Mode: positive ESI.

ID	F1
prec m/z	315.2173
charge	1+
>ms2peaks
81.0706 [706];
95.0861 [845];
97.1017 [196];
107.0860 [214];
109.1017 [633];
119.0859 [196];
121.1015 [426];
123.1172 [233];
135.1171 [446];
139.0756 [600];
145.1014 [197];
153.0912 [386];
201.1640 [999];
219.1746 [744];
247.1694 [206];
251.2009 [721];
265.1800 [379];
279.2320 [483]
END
Ion C17H31O5+, likely [M+H]+ of C17H30O5; structure open. Confidence 0.97. It comes off at 483 s.
Assigned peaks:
81.0706 C6H9+
95.0861 C7H11+
97.1017 C7H13+
107.0860 C8H11+
109.1017 C8H13+
119.0859 C9H11+
121.1015 C9H13+
123.1172 C9H15+
135.1171 C10H15+
139.0756 C8H11O2+
145.1014 C11H13+
153.0912 C9H13O2+
201.1640 C15H21+
219.1746 C15H23O+
247.1694 C16H23O2+
251.2009 C16H27O2+
265.1800 C16H25O3+

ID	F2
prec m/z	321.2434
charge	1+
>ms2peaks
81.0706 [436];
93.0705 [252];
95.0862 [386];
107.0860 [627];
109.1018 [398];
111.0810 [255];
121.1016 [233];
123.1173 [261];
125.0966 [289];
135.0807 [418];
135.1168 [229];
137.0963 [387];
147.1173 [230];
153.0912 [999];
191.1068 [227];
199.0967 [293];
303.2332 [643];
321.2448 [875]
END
Ion formula C20H33O3+; adduct and structure open. Confidence 1.00. It comes off at 462 s.
Assigned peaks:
81.0706 C6H9+
93.0705 C7H9+
95.0862 C7H11+
107.0860 C8H11+
109.1018 C8H13+
111.0810 C7H11O+
121.1016 C9H13+
123.1173 C9H15+
125.0966 C8H13O+
135.0807 C9H11O+
135.1168 C10H15+
137.0963 C9H13O+
147.1173 C11H15+
153.0912 C9H13O2+
191.1068 C12H15O2+
303.2332 C20H31O2+
321.2448 precursor

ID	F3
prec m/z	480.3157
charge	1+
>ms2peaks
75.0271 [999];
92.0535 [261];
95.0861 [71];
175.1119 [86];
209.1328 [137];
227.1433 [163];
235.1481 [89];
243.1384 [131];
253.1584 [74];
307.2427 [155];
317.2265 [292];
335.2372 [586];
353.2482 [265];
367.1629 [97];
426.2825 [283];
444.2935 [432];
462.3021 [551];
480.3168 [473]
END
Ion C27H46NO4S+, likely [M+H]+ of C27H45NO4S; structure open. Confidence 0.94. It comes off at 424 s.
Assigned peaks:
75.0271 C3H7S+
92.0535 C3H10NS+
95.0861 C7H11+
175.1119 C12H15O+
209.1328 C16H17+
227.1433 C16H19O+
235.1481 C18H19+
243.1384 C16H19O2+
253.1584 C18H21O+
317.2265 C24H29+
335.2372 C24H31O+
353.2482 C24H33O2+
426.2825 C27H40NOS+
444.2935 C27H42NO2S+
480.3168 precursor
Possible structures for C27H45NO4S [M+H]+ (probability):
CSCCNC(=O)CCC(C)C1CCC2C3C(O)CC4CC(O)CCC4(C)C3CC(=O)C12C (in silico) 0.14
none of these 0.86

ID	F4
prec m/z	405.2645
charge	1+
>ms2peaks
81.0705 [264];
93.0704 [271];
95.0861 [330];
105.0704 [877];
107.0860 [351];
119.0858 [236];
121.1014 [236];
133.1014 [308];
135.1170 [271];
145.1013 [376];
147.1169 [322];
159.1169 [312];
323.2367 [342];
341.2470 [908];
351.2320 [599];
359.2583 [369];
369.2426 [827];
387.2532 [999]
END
Level 3: related to the [M+H-H2O]+ ion of cholic acid, CC(CCC(=O)O)C1CCC2C3C(O)CC4CC(O)CCC4(C)C3CC(O)C12C, with +O -H2 (+13.9793 Da). Ion formula C24H37O5+. The formula is firmer than the structure. It comes off at 427 s.
Assigned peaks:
81.0705 C6H9+
93.0704 C7H9+
95.0861 C7H11+
105.0704 C8H9+
107.0860 C8H11+
119.0858 C9H11+
121.1014 C9H13+
133.1014 C10H13+
135.1170 C10H15+
145.1013 C11H13+
147.1169 C11H15+
159.1169 C12H15+
323.2367 C23H31O+
351.2320 C24H31O2+
369.2426 C24H33O3+
387.2532 C24H35O4+

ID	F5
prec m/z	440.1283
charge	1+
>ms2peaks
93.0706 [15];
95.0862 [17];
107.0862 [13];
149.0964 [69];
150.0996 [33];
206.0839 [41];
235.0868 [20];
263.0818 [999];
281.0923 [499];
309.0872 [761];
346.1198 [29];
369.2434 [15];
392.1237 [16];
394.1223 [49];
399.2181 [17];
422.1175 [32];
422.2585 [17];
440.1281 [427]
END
Ion C22H22N3O5S+, likely [M+H]+ of C22H21N3O5S; structure open. Confidence 0.97. It comes off at 429 s.
Assigned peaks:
149.0964 C10H13O+
263.0818 C16H11N2O2+
281.0923 C16H13N2O3+
309.0872 C17H13N2O4+
394.1223 C21H20N3O3S+
440.1281 precursor
Possible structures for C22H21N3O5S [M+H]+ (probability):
CSCCC(NC(=O)c1cc2c([nH]c3ccccc32)c(-c2ccc(CO)o2)n1)C(=O)O (in silico) 0.18
none of these 0.82

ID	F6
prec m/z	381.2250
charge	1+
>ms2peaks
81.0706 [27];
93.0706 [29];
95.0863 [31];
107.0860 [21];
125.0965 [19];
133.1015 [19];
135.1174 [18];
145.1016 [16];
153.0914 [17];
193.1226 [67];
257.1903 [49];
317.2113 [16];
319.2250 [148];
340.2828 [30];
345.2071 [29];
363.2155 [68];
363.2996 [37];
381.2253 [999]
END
Ion C19H34NaO6+, likely [M+Na]+ of C19H34O6; structure open. Confidence 0.93. It comes off at 507 s.
Assigned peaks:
81.0706 C6H9+
93.0706 C7H9+
95.0863 C7H11+
107.0860 C8H11+
125.0965 C8H13O+
133.1015 C10H13+
135.1174 C10H15+
145.1016 C11H13+
153.0914 C9H13O2+
193.1226 C12H17O2+
257.1903 C18H25O+
319.2250 C18H32NaO3+
363.2155 C19H32NaO5+
381.2253 precursor

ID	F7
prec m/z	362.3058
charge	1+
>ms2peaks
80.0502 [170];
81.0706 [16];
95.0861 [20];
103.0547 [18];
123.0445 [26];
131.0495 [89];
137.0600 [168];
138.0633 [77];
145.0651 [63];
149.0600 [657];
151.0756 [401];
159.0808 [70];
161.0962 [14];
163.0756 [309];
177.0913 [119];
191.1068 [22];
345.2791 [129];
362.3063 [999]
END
Ion formula C23H40NO2+; adduct and structure open. Confidence 0.99. It comes off at 538 s.
Assigned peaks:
80.0502 C5H6N+
131.0495 C9H7O+
137.0600 C8H9O2+
145.0651 C10H9O+
149.0600 C9H9O2+
151.0756 C9H11O2+
159.0808 C11H11O+
163.0756 C10H11O2+
177.0913 C11H13O2+
345.2791 C23H37O2+
362.3063 precursor

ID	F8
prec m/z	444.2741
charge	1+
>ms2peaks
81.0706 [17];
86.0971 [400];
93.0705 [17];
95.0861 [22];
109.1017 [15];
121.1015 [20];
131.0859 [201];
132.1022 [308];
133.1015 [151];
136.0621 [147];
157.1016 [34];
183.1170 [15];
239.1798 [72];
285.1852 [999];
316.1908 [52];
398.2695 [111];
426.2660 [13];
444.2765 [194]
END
Ion C26H38NO5+, likely [M+H]+ of C26H37NO5; structure open. Confidence 0.86. It comes off at 488 s.
Assigned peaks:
86.0971 C5H12N+
131.0859 C10H11+
132.1022 C6H14NO2+
133.1015 C10H13+
239.1798 C18H23+
285.1852 C19H25O2+
316.1908 C19H26NO3+
398.2695 C25H36NO3+
444.2765 precursor
Possible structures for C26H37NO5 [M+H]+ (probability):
CCC(C)C(NC(=O)C(C)c1ccc2c(c1)CCC1C(C)(C(=O)O)CCCC21C)C(=O)O (in silico) 0.10
none of these 0.90

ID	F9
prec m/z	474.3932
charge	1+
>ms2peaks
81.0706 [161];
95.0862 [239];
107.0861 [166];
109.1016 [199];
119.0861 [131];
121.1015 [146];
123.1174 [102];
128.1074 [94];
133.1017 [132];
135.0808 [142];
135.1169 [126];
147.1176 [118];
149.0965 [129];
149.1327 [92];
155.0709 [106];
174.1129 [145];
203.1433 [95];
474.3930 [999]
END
Ion formula C30H52NO3+; adduct and structure open. Confidence 1.00. It comes off at 424 s.
Assigned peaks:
81.0706 C6H9+
95.0862 C7H11+
107.0861 C8H11+
109.1016 C8H13+
119.0861 C9H11+
121.1015 C9H13+
123.1174 C9H15+
128.1074 C7H14NO+
133.1017 C10H13+
135.0808 C9H11O+
135.1169 C10H15+
147.1176 C11H15+
149.0965 C10H13O+
149.1327 C11H17+
155.0709 C8H11O3+
174.1129 C8H16NO3+
203.1433 C14H19O+
474.3930 precursor

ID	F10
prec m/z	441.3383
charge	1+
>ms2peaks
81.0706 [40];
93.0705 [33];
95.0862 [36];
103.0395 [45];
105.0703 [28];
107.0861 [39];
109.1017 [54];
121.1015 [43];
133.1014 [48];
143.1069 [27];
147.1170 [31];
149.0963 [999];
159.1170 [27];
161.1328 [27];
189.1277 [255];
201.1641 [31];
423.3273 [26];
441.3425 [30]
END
Ion formula C29H45O3+; adduct and structure open. Confidence 1.00. It comes off at 498 s.
Assigned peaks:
81.0706 C6H9+
103.0395 C4H7O3+
109.1017 C8H13+
121.1015 C9H13+
133.1014 C10H13+
149.0963 C10H13O+
189.1277 C13H17O+
441.3425 precursor
Possible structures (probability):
13'-hydroxy-alpha-tocotrienol, CC(=CCCC(C)=CCCC(C)=CCCC1(C)CCc2c(C)c(O)c(C)c(C)c2O1)CO as [M+H]+ 0.10
CC(C)C1=C2C3CCC4C(C)(CCC5C(C)(C)C(O)CCC54C)C3CCC2(C=O)CC1=O as [M+H]+ 0.06
CC(=CCCC(C)=CCCC(C)=CCCC(C)(O)CCc1c(C)c(O)c(C)c(C)c1O)CO as [M+H-H2O]+ 0.04
CC1C(=O)CCC2C3(C)CCC4CC5CC(C)(C)CCC5(C)CC4(C)C3C(=O)CC12C=O as [M+H]+ 0.03
none of these 0.77

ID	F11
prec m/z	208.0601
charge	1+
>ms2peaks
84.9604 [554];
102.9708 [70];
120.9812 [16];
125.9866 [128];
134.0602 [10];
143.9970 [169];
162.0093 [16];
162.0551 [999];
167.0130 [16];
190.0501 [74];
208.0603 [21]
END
Ion C10H10NO4+, likely [M+H]+ of C10H9NO4; structure open. Confidence 0.95. It comes off at 509 s.
Assigned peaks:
162.0551 C9H8NO2+
190.0501 C10H8NO3+
208.0603 precursor
Possible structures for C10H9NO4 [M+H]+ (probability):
2-(6-hydroxy-2-oxo-1,3-dihydroindol-3-yl)acetic acid, O=C(O)CC1C(=O)Nc2cc(O)ccc21 0.09
2-(7-hydroxy-2-oxo-1,3-dihydroindol-3-yl)acetic acid, O=C(O)CC1C(=O)Nc2c(O)cccc21 0.06
2-(5-hydroxy-2-oxo-1,3-dihydroindol-3-yl)acetic acid, O=C(O)CC1C(=O)Nc2ccc(O)cc21 (in silico) 0.04
2-(5,6-dihydroxy-1H-indol-3-yl)acetic acid, O=C(O)Cc1c[nH]c2cc(O)c(O)cc12 0.03
none of these 0.78

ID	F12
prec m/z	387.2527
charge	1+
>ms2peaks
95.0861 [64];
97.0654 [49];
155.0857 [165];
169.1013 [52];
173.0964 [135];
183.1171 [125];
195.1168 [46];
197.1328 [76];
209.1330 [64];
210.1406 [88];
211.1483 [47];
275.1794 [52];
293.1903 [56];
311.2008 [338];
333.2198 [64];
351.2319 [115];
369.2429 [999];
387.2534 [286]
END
Level 3: related to the [M+H]+ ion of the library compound, CC(CCC(=O)O)C1CCC2C3C(=O)CC4CC(=O)CCC4(C)C3CCC12C, with -H2 (-2.0157 Da). Formula C24H34O4, [M+H]+. The formula is firmer than the structure. It comes off at 455 s.
Assigned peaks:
95.0861 C7H11+
155.0857 C12H11+
169.1013 C13H13+
173.0964 C12H13O+
183.1171 C14H15+
195.1168 C15H15+
197.1328 C15H17+
209.1330 C16H17+
211.1483 C16H19+
275.1794 C21H23+
293.1903 C21H25O+
311.2008 C21H27O2+
351.2319 C24H31O2+
369.2429 C24H33O3+
387.2534 precursor

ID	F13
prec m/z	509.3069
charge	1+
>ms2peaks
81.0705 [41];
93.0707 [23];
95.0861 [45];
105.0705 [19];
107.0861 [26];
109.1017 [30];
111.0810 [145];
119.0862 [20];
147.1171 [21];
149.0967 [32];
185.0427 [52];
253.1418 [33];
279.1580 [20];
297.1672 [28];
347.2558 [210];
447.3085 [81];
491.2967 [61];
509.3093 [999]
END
Ion C26H46NaO8+, likely [M+Na]+ of C26H46O8; structure open. Confidence 0.92. It comes off at 458 s.
Assigned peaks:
81.0705 C6H9+
93.0707 C7H9+
95.0861 C7H11+
105.0705 C8H9+
107.0861 C8H11+
109.1017 C8H13+
111.0810 C7H11O+
119.0862 C9H11+
147.1171 C11H15+
149.0967 C10H13O+
185.0427 C6H10NaO5+
253.1418 C12H22NaO4+
279.1580 C14H24NaO4+
297.1672 C14H26NaO5+
347.2558 C20H36NaO3+
447.3085 C25H44NaO5+
509.3093 precursor

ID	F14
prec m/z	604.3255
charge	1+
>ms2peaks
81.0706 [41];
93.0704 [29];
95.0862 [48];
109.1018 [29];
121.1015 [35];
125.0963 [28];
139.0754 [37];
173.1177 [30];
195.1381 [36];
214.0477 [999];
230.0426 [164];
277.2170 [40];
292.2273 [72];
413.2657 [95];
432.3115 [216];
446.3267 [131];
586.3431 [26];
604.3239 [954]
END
Ion C34H47NNaO7+, likely [M+Na]+ of C34H47NO7; structure open. Likely class: Steroids and steroid derivatives. This ion alone may not settle the call. Confidence 0.91. It comes off at 494 s.
Assigned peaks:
81.0706 C6H9+
95.0862 C7H11+
214.0477 C10H9NNaO3+
230.0426 C10H9NNaO4+
292.2273 C18H30NO2+
413.2657 C24H38NaO4+
604.3239 precursor

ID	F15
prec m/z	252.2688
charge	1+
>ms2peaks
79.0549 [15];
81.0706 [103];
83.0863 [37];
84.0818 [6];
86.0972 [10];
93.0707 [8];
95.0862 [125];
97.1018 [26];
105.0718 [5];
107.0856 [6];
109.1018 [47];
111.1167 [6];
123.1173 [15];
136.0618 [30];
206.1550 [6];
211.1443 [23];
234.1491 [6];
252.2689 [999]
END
Ion formula C17H34N+; adduct and structure open. Confidence 1.00. It comes off at 526 s.
Assigned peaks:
79.0549 C6H7+
81.0706 C6H9+
83.0863 C6H11+
84.0818 C5H10N+
86.0972 C5H12N+
93.0707 C7H9+
95.0862 C7H11+
97.1018 C7H13+
107.0856 C8H11+
109.1018 C8H13+
111.1167 C8H15+
123.1173 C9H15+
252.2689 precursor

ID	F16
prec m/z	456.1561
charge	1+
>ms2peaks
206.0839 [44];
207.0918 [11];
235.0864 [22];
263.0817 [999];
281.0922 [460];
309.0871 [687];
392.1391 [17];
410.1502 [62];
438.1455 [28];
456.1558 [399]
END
Ion C26H22N3O5+, likely [M+H]+ of C26H21N3O5; structure open. Confidence 0.90. It comes off at 460 s.
Assigned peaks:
263.0817 C16H11N2O2+
281.0922 C16H13N2O3+
309.0871 C17H13N2O4+
410.1502 C25H20N3O3+
456.1558 precursor
Possible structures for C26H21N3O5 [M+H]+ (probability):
O=C(NC(Cc1ccccc1)C(=O)O)c1cc2c([nH]c3ccccc32)c(-c2ccc(CO)o2)n1 (in silico) 0.21
none of these 0.79

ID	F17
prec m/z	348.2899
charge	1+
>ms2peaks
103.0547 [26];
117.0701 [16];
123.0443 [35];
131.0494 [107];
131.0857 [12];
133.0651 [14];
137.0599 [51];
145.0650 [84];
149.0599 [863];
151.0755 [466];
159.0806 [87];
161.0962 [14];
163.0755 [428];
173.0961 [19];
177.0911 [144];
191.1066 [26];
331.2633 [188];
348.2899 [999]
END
Ion formula C22H38NO2+; adduct and structure open. Confidence 1.00. It comes off at 513 s.
Assigned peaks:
123.0443 C7H7O2+
131.0494 C9H7O+
137.0599 C8H9O2+
145.0650 C10H9O+
149.0599 C9H9O2+
151.0755 C9H11O2+
159.0806 C11H11O+
163.0755 C10H11O2+
177.0911 C11H13O2+
331.2633 C22H35O2+
348.2899 precursor

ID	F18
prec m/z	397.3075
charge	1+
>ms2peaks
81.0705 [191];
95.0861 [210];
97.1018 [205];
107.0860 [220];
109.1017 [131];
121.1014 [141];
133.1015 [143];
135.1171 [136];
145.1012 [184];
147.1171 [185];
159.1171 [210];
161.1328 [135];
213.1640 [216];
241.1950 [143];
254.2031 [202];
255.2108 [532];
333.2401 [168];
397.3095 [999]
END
Formula only (level 4): ion C25H42NaO2+; adduct uncertain. It comes off at 529 s.
Assigned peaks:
81.0705 C6H9+
95.0861 C7H11+
97.1018 C7H13+
107.0860 C8H11+
109.1017 C8H13+
121.1014 C9H13+
133.1015 C10H13+
135.1171 C10H15+
145.1012 C11H13+
147.1171 C11H15+
159.1171 C12H15+
161.1328 C12H17+
213.1640 C16H21+
241.1950 C18H25+
255.2108 C19H27+
397.3095 precursor

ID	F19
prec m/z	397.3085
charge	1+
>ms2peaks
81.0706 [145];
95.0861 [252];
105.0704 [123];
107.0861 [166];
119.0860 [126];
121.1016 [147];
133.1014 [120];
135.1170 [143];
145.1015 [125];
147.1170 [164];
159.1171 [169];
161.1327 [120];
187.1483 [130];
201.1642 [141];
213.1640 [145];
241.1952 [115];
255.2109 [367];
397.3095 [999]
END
Ion formula C27H41O2+; adduct and structure open. Confidence 1.00. It comes off at 453 s.
Assigned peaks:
81.0706 C6H9+
95.0861 C7H11+
105.0704 C8H9+
107.0861 C8H11+
119.0860 C9H11+
121.1016 C9H13+
133.1014 C10H13+
135.1170 C10H15+
145.1015 C11H13+
147.1170 C11H15+
159.1171 C12H15+
161.1327 C12H17+
187.1483 C14H19+
201.1642 C15H21+
213.1640 C16H21+
241.1952 C18H25+
255.2109 C19H27+
397.3095 precursor

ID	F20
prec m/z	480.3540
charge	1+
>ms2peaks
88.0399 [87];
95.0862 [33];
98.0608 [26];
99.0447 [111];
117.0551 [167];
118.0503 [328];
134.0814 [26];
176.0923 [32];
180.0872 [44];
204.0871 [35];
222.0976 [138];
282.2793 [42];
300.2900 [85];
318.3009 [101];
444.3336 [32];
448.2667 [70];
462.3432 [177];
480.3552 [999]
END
Tentative composition C24H50NO8+. Confidence 0.50. It comes off at 503 s.
Assigned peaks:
88.0399 C3H6NO2+
95.0862 C7H11+
98.0608 C5H8NO+
99.0447 C5H7O2+
117.0551 C5H9O3+
118.0503 C4H8NO3+
134.0814 C5H12NO3+
176.0923 C7H14NO4+
180.0872 C6H14NO5+
204.0871 C8H14NO5+
222.0976 C8H16NO6+
282.2793 C18H36NO+
300.2900 C18H38NO2+
318.3009 C18H40NO3+
444.3336 C24H46NO6+
462.3432 C24H48NO7+
480.3552 precursor

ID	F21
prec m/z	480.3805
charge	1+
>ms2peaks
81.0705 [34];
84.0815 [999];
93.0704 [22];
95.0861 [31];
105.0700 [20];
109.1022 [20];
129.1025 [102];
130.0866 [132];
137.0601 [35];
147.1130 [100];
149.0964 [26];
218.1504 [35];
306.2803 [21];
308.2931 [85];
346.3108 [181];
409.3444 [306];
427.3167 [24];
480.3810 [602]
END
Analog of FA 18:2 amide of lysine; mass difference +71.0371, +C3H5NO. Ion C27H50N3O4+, neutral C27H49N3O4. The link is tentative. It comes off at 530 s.
Assigned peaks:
81.0705 C6H9+
84.0815 C5H10N+
93.0704 C7H9+
95.0861 C7H11+
105.0700 C8H9+
109.1022 C8H13+
129.1025 C6H13N2O+
130.0866 C6H12NO2+
137.0601 C8H9O2+
147.1130 C6H15N2O2+
149.0964 C10H13O+
218.1504 C9H20N3O3+
346.3108 C23H40NO+
409.3444 C24H45N2O3+
480.3810 precursor

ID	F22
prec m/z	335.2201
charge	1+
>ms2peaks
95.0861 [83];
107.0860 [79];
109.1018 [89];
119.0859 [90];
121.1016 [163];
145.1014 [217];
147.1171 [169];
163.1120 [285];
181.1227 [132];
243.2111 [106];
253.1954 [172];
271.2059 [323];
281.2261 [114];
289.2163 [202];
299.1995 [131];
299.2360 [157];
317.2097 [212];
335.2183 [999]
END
[M+H]+ of C20H30O4; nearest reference C=CC1(C)CC(O)C2(CCC3C(C)(C(=O)O)CCCC3(C)C2=O)C1, or a close isomer. It comes off at 457 s.
Assigned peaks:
107.0860 C8H11+
109.1018 C8H13+
119.0859 C9H11+
121.1016 C9H13+
145.1014 C11H13+
147.1171 C11H15+
163.1120 C11H15O+
243.2111 C18H27+
253.1954 C19H25+
271.2059 C19H27O+
289.2163 C19H29O2+

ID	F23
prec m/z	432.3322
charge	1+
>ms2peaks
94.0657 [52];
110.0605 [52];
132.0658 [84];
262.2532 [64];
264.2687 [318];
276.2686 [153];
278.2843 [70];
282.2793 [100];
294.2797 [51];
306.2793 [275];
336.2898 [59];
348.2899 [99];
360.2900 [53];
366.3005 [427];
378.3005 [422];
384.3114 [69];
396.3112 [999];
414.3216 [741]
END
Ion C23H46NO6+, likely [M+H]+ of C23H45NO6; structure open. Confidence 0.78. It comes off at 509 s.
Assigned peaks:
94.0657 C6H8N+
110.0605 C6H8NO+
132.0658 C5H10NO3+
264.2687 C18H34N+
278.2843 C19H36N+
282.2793 C18H36NO+
294.2797 C19H36NO+
306.2793 C20H36NO+
336.2898 C21H38NO2+
348.2899 C22H38NO2+
360.2900 C23H38NO2+
366.3005 C22H40NO3+
378.3005 C23H40NO3+
384.3114 C22H42NO4+
396.3112 C23H42NO4+
414.3216 C23H44NO5+

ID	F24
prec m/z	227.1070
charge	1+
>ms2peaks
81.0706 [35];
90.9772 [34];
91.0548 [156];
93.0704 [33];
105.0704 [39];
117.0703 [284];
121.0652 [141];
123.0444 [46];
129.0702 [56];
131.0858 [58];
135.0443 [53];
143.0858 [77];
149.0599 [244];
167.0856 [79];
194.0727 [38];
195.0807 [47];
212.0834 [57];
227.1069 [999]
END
Ion formula C15H15O2+; adduct and structure open. Confidence 1.00. It comes off at 498 s.
Assigned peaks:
81.0706 C6H9+
91.0548 C7H7+
93.0704 C7H9+
105.0704 C8H9+
117.0703 C9H9+
121.0652 C8H9O+
123.0444 C7H7O2+
129.0702 C10H9+
131.0858 C10H11+
135.0443 C8H7O2+
143.0858 C11H11+
149.0599 C9H9O2+
167.0856 C13H11+
194.0727 C14H10O+•
195.0807 C14H11O+
212.0834 C14H12O2+•
227.1069 precursor

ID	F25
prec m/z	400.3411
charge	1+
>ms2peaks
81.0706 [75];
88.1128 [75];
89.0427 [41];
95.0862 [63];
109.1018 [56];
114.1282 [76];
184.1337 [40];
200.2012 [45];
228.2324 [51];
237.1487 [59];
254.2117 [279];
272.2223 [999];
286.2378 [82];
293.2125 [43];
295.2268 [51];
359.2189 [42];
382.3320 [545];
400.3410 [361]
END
Ion formula C23H46NO4+; adduct and structure open. Confidence 0.98. It comes off at 452 s.
Assigned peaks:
81.0706 C6H9+
88.1128 C5H14N+
95.0862 C7H11+
109.1018 C8H13+
114.1282 C7H16N+
200.2012 C12H26NO+
228.2324 C14H30NO+
254.2117 C15H28NO2+
272.2223 C15H30NO3+
286.2378 C16H32NO3+
382.3320 C23H44NO3+
400.3410 precursor

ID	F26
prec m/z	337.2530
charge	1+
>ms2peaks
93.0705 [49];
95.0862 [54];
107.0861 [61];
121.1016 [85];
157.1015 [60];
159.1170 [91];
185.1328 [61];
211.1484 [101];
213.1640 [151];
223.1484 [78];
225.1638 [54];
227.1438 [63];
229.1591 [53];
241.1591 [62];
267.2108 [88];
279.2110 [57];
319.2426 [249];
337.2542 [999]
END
Ion formula C24H33O+; adduct and structure open. Confidence 0.99. It comes off at 523 s.
Assigned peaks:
93.0705 C7H9+
95.0862 C7H11+
107.0861 C8H11+
121.1016 C9H13+
157.1015 C12H13+
159.1170 C12H15+
185.1328 C14H17+
211.1484 C16H19+
213.1640 C16H21+
223.1484 C17H19+
225.1638 C17H21+
227.1438 C16H19O+
229.1591 C16H21O+
241.1591 C17H21O+
267.2108 C20H27+
279.2110 C21H27+
319.2426 C24H31+
337.2542 precursor

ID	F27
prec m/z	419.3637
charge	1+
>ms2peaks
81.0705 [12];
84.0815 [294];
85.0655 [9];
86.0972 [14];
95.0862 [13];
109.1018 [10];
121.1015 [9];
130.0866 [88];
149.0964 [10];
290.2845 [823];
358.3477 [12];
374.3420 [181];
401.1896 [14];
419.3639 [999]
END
Ion C26H47N2O2+, likely [M+H]+ of C26H46N2O2; structure open. Likely class: Carboxylic acids and derivatives. Confidence 0.82. It comes off at 434 s.
Assigned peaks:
84.0815 C5H10N+
130.0866 C6H12NO2+
290.2845 C20H36N+
374.3420 C25H44NO+
419.3639 precursor
Possible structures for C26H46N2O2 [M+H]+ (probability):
CCCCCC=CCC=CCC=CCC=CCCCCNC(CCCCN)C(=O)O (in silico) 0.10
CCCCCC=CCC=CCC=CCC=CCCCCNCCCCC(N)C(=O)O (in silico) 0.07
none of these 0.83

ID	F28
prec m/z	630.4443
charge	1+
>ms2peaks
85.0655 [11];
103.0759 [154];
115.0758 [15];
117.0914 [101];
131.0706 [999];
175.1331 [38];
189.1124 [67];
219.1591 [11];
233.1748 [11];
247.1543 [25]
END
Ion C30H64NO12+, likely [M+NH4]+ of C30H60O12; structure open. Confidence 0.96. It comes off at 462 s.
Assigned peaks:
103.0759 C5H11O2+
117.0914 C6H13O2+
131.0706 C6H11O3+
189.1124 C9H17O4+
Possible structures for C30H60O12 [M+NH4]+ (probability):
CC(O)COC(C)COC(C)COC(C)COC(C)COC(C)COC(C)COC(C)COC(C)COC(C)C(=O)O (in silico) 0.09
CC(O)COC(C)COC(C)COC(C)COC(C)COC(C)COC(C)COC(C)COC(C)COCCC(=O)O 0.06
none of these 0.85

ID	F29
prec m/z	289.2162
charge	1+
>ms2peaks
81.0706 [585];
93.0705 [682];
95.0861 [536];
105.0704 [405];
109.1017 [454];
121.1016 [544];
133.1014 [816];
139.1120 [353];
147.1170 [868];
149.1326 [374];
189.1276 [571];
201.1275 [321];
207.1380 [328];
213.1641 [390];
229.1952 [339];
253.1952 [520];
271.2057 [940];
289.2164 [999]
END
Ion formula C19H29O2+; adduct and structure open. Confidence 1.00. It comes off at 461 s.
Assigned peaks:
81.0706 C6H9+
93.0705 C7H9+
95.0861 C7H11+
105.0704 C8H9+
109.1017 C8H13+
121.1016 C9H13+
133.1014 C10H13+
139.1120 C9H15O+
147.1170 C11H15+
149.1326 C11H17+
189.1276 C13H17O+
201.1275 C14H17O+
207.1380 C13H19O2+
213.1641 C16H21+
229.1952 C17H25+
253.1952 C19H25+
271.2057 C19H27O+
289.2164 precursor

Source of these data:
Organism or sample type: Mus musculus
Acquired on: Q Exactive
Preparation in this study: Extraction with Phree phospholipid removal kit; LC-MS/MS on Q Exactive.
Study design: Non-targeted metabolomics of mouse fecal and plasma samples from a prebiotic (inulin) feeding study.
Extract: Phree phospholipid removal kit
Material: feces
Treatment: inulin prebiotic
Data set: Plasma and Fecal Samples
Accession: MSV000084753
